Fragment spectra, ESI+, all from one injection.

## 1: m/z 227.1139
LARGE, >25%: 110.0716 [C5H8N3+ histidine immonium]. SMALL, <25%: 83.0606 [C4H7N2+ (piece *Cc1c[nH]cn1)]	111.0748	122.0715 [C6H8N3+]	136.0870	146.0714 [C8H8N3+]	152.0820 [C7H10N3O+]	156.0769 [C6H10N3O2+ (piece *NC(Cc1c[nH]cn1)C(=O)O)]	164.0820 [C8H10N3O+]	181.1085 [C8H13N4O+].
-> [M+H]+ of Carnosine (C9H14N4O3); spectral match. NCCC(=O)NC(Cc1c[nH]cn1)C(=O)O. Observed at 0.7 min.

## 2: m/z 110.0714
LARGE, >25%: 83.0611 [C4H7N2+]	93.0455 [C5H5N2+]. SMALL, <25%: 81.0454 [C4H5N2+]	82.0531	110.0723 [precursor].
-> The ion is C5H8N3+. May be an in-source fragment. Observed at 0.7 min.

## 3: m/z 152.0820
LARGE, >25%: 83.0606 [C4H7N2+]	93.0449 [C5H5N2+]	110.0714 [C5H8N3+]. SMALL, <25%: 90.9483	104.9641	150.0649.
-> The ion is C7H10N3O+. Observed at 0.7 min.

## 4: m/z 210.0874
LARGE, >25%: 110.0722 [C5H8N3+]. SMALL, <25%: 84.9688	87.0067	95.0610 [C5H7N2+]	173.0567.
-> Ion C9H12N3O3+, likely [M+H]+ of C9H11N3O3; structure open. Observed at 0.7 min.
Ranked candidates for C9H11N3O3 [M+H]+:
- Cc1ccc(NC(=O)CCC(=O)O)nn1 (in silico): 0.10
- other: 0.90

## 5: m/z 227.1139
LARGE, >25%: 110.0715 [C5H8N3+ histidine immonium]. SMALL, <25%: 60.8992	80.0391	95.0610 [C5H7N2+]	95.0861	122.0723 [C6H8N3+]	156.0783	164.0826 [C8H10N3O+]	169.9338.
-> C9H14N4O3, seen as [M+H]+. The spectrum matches Carnosine, NCCC(=O)NC(Cc1c[nH]cn1)C(=O)O (MSI level 2). Observed at 0.7 min.

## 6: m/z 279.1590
LARGE, >25%: 149.0234 [C8H5O3+]. SMALL, <25%: 50.9917	100.8667	105.9246	219.0586	260.9824.
-> Ion C16H23O4+, likely [M+H]+ of C16H22O4; structure open. Likely class: Benzene and substituted derivatives. Observed at 1.0 min.
Ranked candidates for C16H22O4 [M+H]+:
- Diisobutyl phthalate, CC(C)COC(=O)c1ccccc1C(=O)OCC(C)C: 0.28
- Dibutyl phthalate, CCCCOC(=O)c1ccccc1C(=O)OCCCC: 0.06
- Octyl hydrogen phthalate, CCCCCCCCOC(=O)c1ccccc1C(=O)O: 0.05
- other: 0.61

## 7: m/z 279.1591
LARGE, >25%: 149.0234 [C8H5O3+]. SMALL, <25%: 81.0236	88.8712	93.8670	101.0045	150.0275	219.0582.
-> Ion C16H23O4+, likely [M+H]+ of C16H22O4; structure open. Likely class: Benzene and substituted derivatives. Observed at 1.1 min.
Ranked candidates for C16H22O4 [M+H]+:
- Dibutyl phthalate, CCCCOC(=O)c1ccccc1C(=O)OCCCC: 0.30
- Diisobutyl phthalate, CC(C)COC(=O)c1ccccc1C(=O)OCC(C)C: 0.07
- Octyl hydrogen phthalate, CCCCCCCCOC(=O)c1ccccc1C(=O)O: 0.04
- other: 0.59

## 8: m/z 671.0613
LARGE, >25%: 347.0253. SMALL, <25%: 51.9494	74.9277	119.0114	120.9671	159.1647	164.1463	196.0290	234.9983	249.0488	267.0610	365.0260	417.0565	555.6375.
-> The ion is C18H26N4NaO18P2+. Likely class: Pyrimidine nucleotides. Observed at 1.2 min.

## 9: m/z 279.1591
LARGE, >25%: 149.0234 [C8H5O3+]. SMALL, <25%: 82.0242	84.9390	87.0659	96.0530	129.0958	146.0110.
-> Ion C16H23O4+, likely [M+H]+ of C16H22O4; structure open. Observed at 1.2 min.
Ranked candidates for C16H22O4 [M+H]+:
- Dibutyl phthalate, CCCCOC(=O)c1ccccc1C(=O)OCCCC: 0.30
- Diisobutyl phthalate, CC(C)COC(=O)c1ccccc1C(=O)OCC(C)C: 0.09
- Octyl hydrogen phthalate, CCCCCCCCOC(=O)c1ccccc1C(=O)O: 0.07
- MEHP, CCCCC(CC)COC(=O)c1ccccc1C(=O)O: 0.06
- other: 0.48

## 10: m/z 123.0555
LARGE, >25%: 80.0502 [C5H6N+]	95.0494	96.0447 [C5H6NO+]	123.0556 [precursor]. SMALL, <25%: 69.1014	81.0704	86.9933	105.0040	105.0455	112.9765.
-> The ion is C6H7N2O+. Observed at 2.7 min.

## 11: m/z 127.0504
LARGE, >25%: 84.0452 [C4H6NO+]	109.0406 [C5H5N2O+]	110.0239 [C5H4NO2+]	127.0504 [precursor]. SMALL, <25%: 81.0451	82.0295 [C4H4NO+].
-> Ion C5H7N2O2+, likely [M+H]+ of C5H6N2O2; structure open. Observed at 3.2 min.
Ranked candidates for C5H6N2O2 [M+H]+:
- Thymine, Cc1cnc(O)nc1O: 0.19
- 6-methyl-1H-pyrimidine-2,4-dione, Cc1cc(=O)[nH]c(=O)[nH]1: 0.07
- other: 0.74

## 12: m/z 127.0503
LARGE, >25%: 84.0452 [C4H6NO+]	109.0399 [C5H5N2O+]	110.0239 [C5H4NO2+]	127.0504 [precursor]. SMALL, <25%: 81.0450 [C4H5N2+]	82.0290 [C4H4NO+].
-> Ion C5H7N2O2+, likely [M+H]+ of C5H6N2O2; structure open. Observed at 3.4 min.
Ranked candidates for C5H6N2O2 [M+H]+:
- Thymine, Cc1cnc(O)nc1O: 0.19
- 6-methyl-1H-pyrimidine-2,4-dione, Cc1cc(=O)[nH]c(=O)[nH]1: 0.07
- other: 0.74

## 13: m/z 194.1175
LARGE, >25%: 135.0442 [C8H7O2+]. SMALL, <25%: 57.8976	88.9295	96.0871	107.0496 [C7H7O+]	194.1190 [precursor].
-> The ion is C11H16NO2+. Observed at 3.6 min.

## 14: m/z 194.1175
LARGE, >25%: 135.0442 [C8H7O2+]. SMALL, <25%: 66.9484	107.0500 [C7H7O+]	120.1009	163.9522	190.8556	194.1186 [precursor].
-> The ion is C11H16NO2+. Observed at 3.7 min.

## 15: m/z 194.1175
LARGE, >25%: 135.0443 [C8H7O2+]. SMALL, <25%: 100.9799	107.0494 [C7H7O+]	134.0287.
-> The ion is C11H16NO2+. Observed at 3.8 min.

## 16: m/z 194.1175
LARGE, >25%: 135.0442 [C8H7O2+]. SMALL, <25%: 57.0411	107.0501 [C7H7O+]	138.8559.
-> The ion is C11H16NO2+. Observed at 4.0 min.

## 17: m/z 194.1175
LARGE, >25%: 135.0442 [C8H7O2+]. SMALL, <25%: 78.0772	107.0501 [C7H7O+]	139.1099	146.9449.
-> The ion is C11H16NO2+. Observed at 4.1 min.

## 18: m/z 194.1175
LARGE, >25%: 135.0442 [C8H7O2+]. SMALL, <25%: 50.9937	67.9453	84.9605	107.0499 [C7H7O+]	151.8577	182.8763.
-> The ion is C11H16NO2+. Observed at 4.1 min.

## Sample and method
Mass spectrometer: Thermo Fusion
Material: metabolite standards
Run type: standard
Title: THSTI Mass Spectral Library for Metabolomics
